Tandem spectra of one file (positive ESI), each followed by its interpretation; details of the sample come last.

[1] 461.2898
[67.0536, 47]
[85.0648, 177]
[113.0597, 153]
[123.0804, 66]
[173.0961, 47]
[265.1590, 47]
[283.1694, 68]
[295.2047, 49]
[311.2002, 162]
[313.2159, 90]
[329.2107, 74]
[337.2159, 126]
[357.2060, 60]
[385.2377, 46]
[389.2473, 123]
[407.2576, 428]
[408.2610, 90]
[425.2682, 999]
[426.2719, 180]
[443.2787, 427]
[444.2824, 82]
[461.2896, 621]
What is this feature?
The ion is C27H41O6+. Likely class: Steroids and steroid derivatives. Observed at 292 s.
Peak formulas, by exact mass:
- 461.2896 precursor
- 443.2787 C27H39O5+ (loss of H2O)
- 425.2682 C27H37O4+ (loss of 2 H2O)
- 407.2576 C27H35O3+ (loss of 3 H2O)
- 389.2473 C27H33O2+ (loss of H8O4)
- 385.2377 C24H33O4+ (loss of C3H8O2)
- 357.2060 C22H29O4+
- 329.2107 C21H29O3+
- 313.2159 C21H29O2+
- 311.2002 C21H27O2+
- 283.1694 C19H23O2+
- 173.0961 C12H13O+
- 123.0804 C8H11O+
- 113.0597 C6H9O2+
- 85.0648 C5H9O+
- 67.0536 C5H7+

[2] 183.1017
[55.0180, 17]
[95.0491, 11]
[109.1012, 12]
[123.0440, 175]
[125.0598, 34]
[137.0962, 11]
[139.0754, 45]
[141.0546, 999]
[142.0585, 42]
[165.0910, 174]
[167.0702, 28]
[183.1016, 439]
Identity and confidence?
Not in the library, but it fragments like 2-Methyl-5-(prop-1-en-2-yl)cyclohex-3-enone (C=C(C)C1C=CC(C)C(=O)C1) offset by +31.9898 = +O2. 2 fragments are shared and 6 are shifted. Likely C10H14O3, observed as [M+H]+. Most simply two more oxygens, position undetermined. Treat the relationship as a lead only. Observed at 290 s.
Peak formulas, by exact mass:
- 183.1016 precursor
- 165.0910 C10H13O2+ (loss of H2O)
- 141.0546 C7H9O3+ (loss of C3H6)
- 139.0754 C8H11O2+ (loss of C2H4O)
- 125.0598 C7H9O2+ (loss of C3H6O)
- 123.0440 C7H7O2+ (loss of C3H8O)
- 109.1012 C8H13+ (loss of C2H2O3)
- 95.0491 C6H7O+ (loss of C4H8O2)

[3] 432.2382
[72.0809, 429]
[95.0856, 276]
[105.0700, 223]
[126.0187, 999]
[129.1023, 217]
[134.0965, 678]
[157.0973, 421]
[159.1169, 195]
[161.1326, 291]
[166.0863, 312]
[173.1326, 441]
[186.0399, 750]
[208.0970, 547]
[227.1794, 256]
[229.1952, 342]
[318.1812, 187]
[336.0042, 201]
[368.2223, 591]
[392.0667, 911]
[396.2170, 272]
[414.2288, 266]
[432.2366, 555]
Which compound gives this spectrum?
Ion C24H34NO6+, likely [M+H]+ of C24H33NO6; structure open. Observed at 294 s.
Peak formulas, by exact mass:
- 432.2366 precursor
- 414.2288 C24H32NO5+ (loss of H2O)
- 396.2170 C24H30NO4+ (loss of 2 H2O)
- 368.2223 C23H30NO3+ (loss of CH2O2 + H2O)
- 229.1952 C17H25+
- 227.1794 C17H23+
- 208.0970 C11H14NO3+
- 186.0399 C7H8NO5+
- 173.1326 C13H17+
- 166.0863 C9H12NO2+
- 161.1326 C12H17+
- 159.1169 C12H15+
- 134.0965 C9H12N+
- 126.0187 C5H4NO3+
- 105.0700 C8H9+
- 95.0856 C7H11+
- 72.0809 C4H10N+

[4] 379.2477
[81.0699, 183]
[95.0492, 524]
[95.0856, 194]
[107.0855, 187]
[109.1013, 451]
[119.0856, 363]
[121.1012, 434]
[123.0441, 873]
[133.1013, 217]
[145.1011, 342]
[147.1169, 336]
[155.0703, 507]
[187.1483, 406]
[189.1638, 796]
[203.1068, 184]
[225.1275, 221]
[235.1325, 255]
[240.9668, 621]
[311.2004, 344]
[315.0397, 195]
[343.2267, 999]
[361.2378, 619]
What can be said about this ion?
The ion is C22H35O5+. Observed at 290 s.
Peak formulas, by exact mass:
- 361.2378 C22H33O4+ (loss of H2O)
- 343.2267 C22H31O3+ (loss of 2 H2O)
- 311.2004 C21H27O2+ (loss of CH8O3)
- 235.1325 C14H19O3+
- 203.1068 C13H15O2+
- 189.1638 C14H21+
- 187.1483 C14H19+
- 155.0703 C8H11O3+
- 147.1169 C11H15+
- 145.1011 C11H13+
- 133.1013 C10H13+
- 123.0441 C7H7O2+
- 119.0856 C9H11+
- 109.1013 C8H13+
- 107.0855 C8H11+
- 95.0856 C7H11+
- 95.0492 C6H7O+
- 81.0699 C6H9+

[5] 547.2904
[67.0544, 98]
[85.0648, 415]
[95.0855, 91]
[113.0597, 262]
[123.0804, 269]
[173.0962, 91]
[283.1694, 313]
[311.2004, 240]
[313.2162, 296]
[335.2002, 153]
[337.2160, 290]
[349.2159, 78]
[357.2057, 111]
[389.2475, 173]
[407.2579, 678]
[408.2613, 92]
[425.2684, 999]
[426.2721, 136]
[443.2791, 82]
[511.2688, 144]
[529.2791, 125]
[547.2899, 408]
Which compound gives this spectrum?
Best ion formula, uncertain: C30H43O9+. Observed at 289 s.
Peak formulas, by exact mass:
- 547.2899 precursor
- 529.2791 C30H41O8+ (loss of H2O)
- 511.2688 C30H39O7+ (loss of 2 H2O)
- 443.2791 C27H39O5+
- 425.2684 C27H37O4+
- 407.2579 C27H35O3+
- 389.2475 C27H33O2+
- 357.2057 C22H29O4+
- 349.2159 C24H29O2+
- 337.2160 C23H29O2+
- 335.2002 C23H27O2+
- 313.2162 C21H29O2+
- 311.2004 C21H27O2+
- 283.1694 C19H23O2+
- 173.0962 C12H13O+
- 123.0804 C8H11O+
- 113.0597 C6H9O2+
- 95.0855 C7H11+
- 85.0648 C5H9O+
- 67.0544 C5H7+

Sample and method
Organism: Alternaria
MS platform: Q Exactive
Preparation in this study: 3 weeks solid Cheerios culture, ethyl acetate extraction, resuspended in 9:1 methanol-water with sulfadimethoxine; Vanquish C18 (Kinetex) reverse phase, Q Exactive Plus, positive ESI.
Material: fungal culture extract
Method: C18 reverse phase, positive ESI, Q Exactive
Extract: ethyl acetate
Time: 3 weeks
Dataset: Chemical and Genetic Fungal Diversity
MassIVE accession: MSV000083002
